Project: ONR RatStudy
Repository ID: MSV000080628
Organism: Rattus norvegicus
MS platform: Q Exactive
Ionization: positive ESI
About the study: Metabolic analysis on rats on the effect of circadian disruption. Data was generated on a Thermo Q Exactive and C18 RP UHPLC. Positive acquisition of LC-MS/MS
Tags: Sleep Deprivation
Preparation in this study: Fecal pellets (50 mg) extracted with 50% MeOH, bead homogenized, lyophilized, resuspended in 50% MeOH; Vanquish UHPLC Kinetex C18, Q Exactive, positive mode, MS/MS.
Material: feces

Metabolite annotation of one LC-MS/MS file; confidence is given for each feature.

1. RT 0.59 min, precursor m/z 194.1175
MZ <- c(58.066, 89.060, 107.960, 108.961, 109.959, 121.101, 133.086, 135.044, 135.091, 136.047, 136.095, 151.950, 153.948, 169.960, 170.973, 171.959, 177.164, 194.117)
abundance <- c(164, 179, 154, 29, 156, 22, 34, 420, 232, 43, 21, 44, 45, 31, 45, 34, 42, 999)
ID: Likely formula C11H15NO2 ([M+H]+, ion C11H16NO2+).
Peaks: 58.066 C3H8N+ (loss of C8H8O2); 121.101 C9H13+ (loss of C2H3NO2); 135.044 C8H7O2+ (loss of C3H9N); 194.117 precursor
Candidates for C11H15NO2 [M+H]+, with the chance of each: 11% CNC(C)Cc1cccc(C(=O)O)c1 (in silico); 6% 4-[2-(methylamino)propyl]benzoic acid, CNC(C)Cc1ccc(C(=O)O)cc1; 83% something else

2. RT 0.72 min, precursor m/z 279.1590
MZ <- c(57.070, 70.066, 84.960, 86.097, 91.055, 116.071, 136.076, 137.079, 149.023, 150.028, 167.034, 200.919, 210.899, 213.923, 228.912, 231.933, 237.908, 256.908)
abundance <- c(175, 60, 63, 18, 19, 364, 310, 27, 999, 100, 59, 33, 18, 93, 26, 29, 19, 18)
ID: Likely formula C16H22O4 ([M+H]+, ion C16H23O4+). Likely class: Benzene and substituted derivatives.
Peaks: 57.070 C4H9+; 149.023 C8H5O3+ (loss of C8H18O); 167.034 C8H7O4+ (loss of C8H16)
Candidates for C16H22O4 [M+H]+, with the chance of each: 6% Dibutyl phthalate, CCCCOC(=O)c1ccccc1C(=O)OCCCC; 4% Diisobutyl phthalate, CC(C)COC(=O)c1ccccc1C(=O)OCC(C)C; 4% MEHP, CCCCC(CC)COC(=O)c1ccccc1C(=O)O; 86% something else

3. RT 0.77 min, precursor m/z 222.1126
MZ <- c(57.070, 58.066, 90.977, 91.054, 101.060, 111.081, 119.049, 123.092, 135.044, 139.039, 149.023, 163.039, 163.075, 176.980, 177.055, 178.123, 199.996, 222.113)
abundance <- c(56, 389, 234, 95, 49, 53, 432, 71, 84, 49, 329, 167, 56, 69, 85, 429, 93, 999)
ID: The ion is C12H16NO3+.
Peaks: 57.070 C4H9+ (loss of C8H7NO3); 58.066 C3H8N+ (loss of C9H8O3); 91.054 C7H7+ (loss of C5H9NO3); 101.060 C5H9O2+ (loss of C7H7NO); 111.081 C7H11O+ (loss of C5H5NO2); 119.049 C8H7O+ (loss of C4H9NO2); 135.044 C8H7O2+ (loss of C4H9NO); 139.039 C7H7O3+ (loss of C5H9N); 149.023 C8H5O3+ (loss of C4H11N); 163.039 C9H7O3+ (loss of C3H9N); 163.075 C10H11O2+ (loss of C2H5NO); 177.055 C10H9O3+ (loss of C2H7N); 178.123 C11H16NO+ (loss of CO2); 222.113 precursor
Candidates for C12H16NO3 [M]+, with the chance of each: 9% C[N+](C)(C)CC(=O)c1ccc(C(=O)O)cc1 (in silico); 7% C[N+](C)(C)C(C(=O)O)C(=O)c1ccccc1 (in silico); 84% something else

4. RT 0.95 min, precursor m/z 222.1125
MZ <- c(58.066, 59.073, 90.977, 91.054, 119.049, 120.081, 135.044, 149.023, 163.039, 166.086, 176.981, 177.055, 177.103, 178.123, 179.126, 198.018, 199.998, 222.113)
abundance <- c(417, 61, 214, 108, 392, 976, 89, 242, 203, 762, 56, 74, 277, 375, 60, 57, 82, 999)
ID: The ion is C12H16NO3+.
Peaks: 58.066 C3H8N+ (loss of C9H8O3); 91.054 C7H7+ (loss of C5H9NO3); 119.049 C8H7O+ (loss of C4H9NO2); 120.081 C8H10N+ (loss of C4H6O3); 135.044 C8H7O2+ (loss of C4H9NO); 149.023 C8H5O3+ (loss of C4H11N); 163.039 C9H7O3+ (loss of C3H9N); 166.086 C9H12NO2+ (loss of C3H4O); 177.055 C10H9O3+ (loss of C2H7N); 178.123 C11H16NO+ (loss of CO2); 222.113 precursor

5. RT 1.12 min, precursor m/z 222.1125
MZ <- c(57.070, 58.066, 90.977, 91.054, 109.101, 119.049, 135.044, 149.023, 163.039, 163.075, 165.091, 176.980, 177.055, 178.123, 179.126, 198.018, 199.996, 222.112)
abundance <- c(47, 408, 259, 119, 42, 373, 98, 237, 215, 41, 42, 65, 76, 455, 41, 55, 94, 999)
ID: The ion is C12H16NO3+.
Peaks: 57.070 C4H9+ (loss of C8H7NO3); 58.066 C3H8N+ (loss of C9H8O3); 91.054 C7H7+ (loss of C5H9NO3); 109.101 C8H13+ (loss of C4H3NO3); 119.049 C8H7O+ (loss of C4H9NO2); 135.044 C8H7O2+ (loss of C4H9NO); 149.023 C8H5O3+ (loss of C4H11N); 163.039 C9H7O3+ (loss of C3H9N); 163.075 C10H11O2+ (loss of C2H5NO); 165.091 C10H13O2+ (loss of C2H3NO); 177.055 C10H9O3+ (loss of C2H7N); 178.123 C11H16NO+ (loss of CO2); 222.112 precursor
Candidates for C12H16NO3 [M]+, with the chance of each: 9% C[N+](C)(C)CC(=O)c1ccc(C(=O)O)cc1 (in silico); 7% C[N+](C)(C)C(C(=O)O)C(=O)c1ccccc1 (in silico); 84% something else

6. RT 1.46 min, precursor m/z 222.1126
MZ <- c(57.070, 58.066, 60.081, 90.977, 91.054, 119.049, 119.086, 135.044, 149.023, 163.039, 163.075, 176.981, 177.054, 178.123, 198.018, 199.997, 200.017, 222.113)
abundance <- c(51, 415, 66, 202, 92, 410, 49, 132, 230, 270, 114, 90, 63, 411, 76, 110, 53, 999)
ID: The ion is C12H16NO3+.
Peaks: 57.070 C4H9+ (loss of C8H7NO3); 58.066 C3H8N+ (loss of C9H8O3); 60.081 C3H10N+ (loss of C9H6O3); 91.054 C7H7+ (loss of C5H9NO3); 119.049 C8H7O+ (loss of C4H9NO2); 119.086 C9H11+ (loss of C3H5NO3); 135.044 C8H7O2+ (loss of C4H9NO); 149.023 C8H5O3+ (loss of C4H11N); 163.039 C9H7O3+ (loss of C3H9N); 163.075 C10H11O2+ (loss of C2H5NO); 177.054 C10H9O3+ (loss of C2H7N); 178.123 C11H16NO+ (loss of CO2); 222.113 precursor
Candidates for C12H16NO3 [M]+, with the chance of each: 9% C[N+](C)(C)CC(=O)c1ccc(C(=O)O)cc1 (in silico); 7% C[N+](C)(C)C(C(=O)O)C(=O)c1ccccc1 (in silico); 84% something else

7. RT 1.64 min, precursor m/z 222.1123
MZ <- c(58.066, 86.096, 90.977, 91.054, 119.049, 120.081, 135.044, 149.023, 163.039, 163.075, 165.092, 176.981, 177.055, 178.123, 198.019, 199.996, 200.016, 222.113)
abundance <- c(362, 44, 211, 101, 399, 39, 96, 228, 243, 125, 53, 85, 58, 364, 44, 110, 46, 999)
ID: The ion is C12H16NO3+.
Peaks: 58.066 C3H8N+ (loss of C9H8O3); 86.096 C5H12N+ (loss of C7H4O3); 91.054 C7H7+ (loss of C5H9NO3); 119.049 C8H7O+ (loss of C4H9NO2); 120.081 C8H10N+ (loss of C4H6O3); 135.044 C8H7O2+ (loss of C4H9NO); 149.023 C8H5O3+ (loss of C4H11N); 163.039 C9H7O3+ (loss of C3H9N); 163.075 C10H11O2+ (loss of C2H5NO); 165.092 C10H13O2+ (loss of C2H3NO); 177.055 C10H9O3+ (loss of C2H7N); 178.123 C11H16NO+ (loss of CO2); 222.113 precursor
Candidates for C12H16NO3 [M]+, with the chance of each: 9% C[N+](C)(C)CC(=O)c1ccc(C(=O)O)cc1 (in silico); 7% C[N+](C)(C)C(C(=O)O)C(=O)c1ccccc1 (in silico); 84% something else

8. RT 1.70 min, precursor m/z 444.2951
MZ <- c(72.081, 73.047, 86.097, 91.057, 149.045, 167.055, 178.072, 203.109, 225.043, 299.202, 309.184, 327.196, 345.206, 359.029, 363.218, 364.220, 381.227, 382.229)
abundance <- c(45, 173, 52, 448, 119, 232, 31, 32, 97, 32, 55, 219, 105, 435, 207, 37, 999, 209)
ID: Unknown.
